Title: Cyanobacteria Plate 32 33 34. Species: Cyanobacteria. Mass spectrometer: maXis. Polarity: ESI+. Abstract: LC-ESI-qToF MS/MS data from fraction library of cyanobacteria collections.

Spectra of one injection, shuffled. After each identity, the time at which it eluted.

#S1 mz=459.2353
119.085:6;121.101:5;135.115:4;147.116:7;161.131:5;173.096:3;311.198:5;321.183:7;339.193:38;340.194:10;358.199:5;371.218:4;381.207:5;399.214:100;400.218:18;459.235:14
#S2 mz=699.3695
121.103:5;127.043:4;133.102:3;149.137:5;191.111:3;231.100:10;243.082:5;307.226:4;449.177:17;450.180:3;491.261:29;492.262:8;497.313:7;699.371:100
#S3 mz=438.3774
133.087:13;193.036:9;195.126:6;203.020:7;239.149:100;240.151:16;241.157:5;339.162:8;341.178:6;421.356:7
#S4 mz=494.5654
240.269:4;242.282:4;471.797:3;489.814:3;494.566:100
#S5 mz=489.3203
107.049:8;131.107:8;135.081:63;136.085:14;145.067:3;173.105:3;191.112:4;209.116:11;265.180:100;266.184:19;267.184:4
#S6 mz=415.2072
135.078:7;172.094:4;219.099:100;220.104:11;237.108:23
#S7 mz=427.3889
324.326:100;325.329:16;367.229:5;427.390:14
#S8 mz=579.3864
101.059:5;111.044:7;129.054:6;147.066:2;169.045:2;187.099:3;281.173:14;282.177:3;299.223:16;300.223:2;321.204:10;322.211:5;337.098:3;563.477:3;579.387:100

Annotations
S1 (459.2353): Ion C24H36NaO7+, likely [M+Na]+ of C24H36O7; structure open. Retention 5.9 min.
Assigned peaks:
119.085 C9H11+
121.101 C9H13+
147.116 C11H15+
311.198 C19H28NaO2+
339.193 C20H28NaO3+
381.207 C24H29O4+ (loss of H7NaO3)
399.214 C22H32NaO5+ (loss of C2H4O2)
459.235 C24H36NaO7+ precursor
S2 (699.3695): C37H45F2N10O2+ fits the precursor and fragments; [M+H]+ of C37H44F2N10O2. Structure not assigned. Retention 6.5 min.
Assigned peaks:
121.103 C6H14FO+
699.371 C37H45F2N10O2+ precursor
S3 (438.3774): Ion C23H52NO6+, likely [M+NH4]+ of C23H48O6; structure open. Estimated probability 0.91. Retention 7.1 min.
Candidates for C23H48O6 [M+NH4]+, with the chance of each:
2-[2-[2-[2-(2-tridecoxyethoxy)ethoxy]ethoxy]ethoxy]ethanol, CCCCCCCCCCCCCOCCOCCOCCOCCOCCO: 16%
CCCCCCCCCCCC(C)OCCOCCOCCOCCOCCO (in silico): 12%
none of these: 72%
Assigned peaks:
239.149 C10H23O6+
S4 (494.5654): Ion formula C34H72N+; adduct and structure open. Retention 11.3 min.
Assigned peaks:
240.269 C16H34N+
242.282 C16H36N+
494.566 C34H72N+ precursor
S5 (489.3203): Ion formula C29H45O6+; adduct and structure open. Likely class: Benzene and substituted derivatives. Retention 6.8 min.
Assigned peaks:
107.049 C7H7O+
131.107 C7H15O2+
135.081 C9H11O+
209.116 C12H17O3+
265.180 C16H25O3+
S6 (415.2072): Ion formula C22H32NaO6+; adduct and structure open. Likely class: Pyrans. Estimated probability 0.98. Retention 2.7 min.
Assigned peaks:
135.078 C7H12NaO+
219.099 C11H16NaO3+
S7 (427.3889): Ion formula C25H51N2O3+; adduct and structure open. Estimated probability 0.98. Retention 6.4 min.
Candidates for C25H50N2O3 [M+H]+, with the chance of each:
carboxymethyl-dimethyl-[3-(octadecanoylamino)propyl]azanium, CCCCCCCCCCCCCCCCCC(=O)NCCC[N+](C)(C)CC(=O)[O-]: 17%
none of these: 83%
Assigned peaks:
324.326 C21H42NO+
427.390 C25H51N2O3+ precursor
S8 (579.3864): Ion C31H56NaO8+, likely [M+Na]+ of C31H56O8; structure open. Retention 10.2 min.
Assigned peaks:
111.044 C6H7O2+
129.054 C6H9O3+
147.066 C6H11O4+
299.223 C17H31O4+
579.387 C31H56NaO8+ precursor
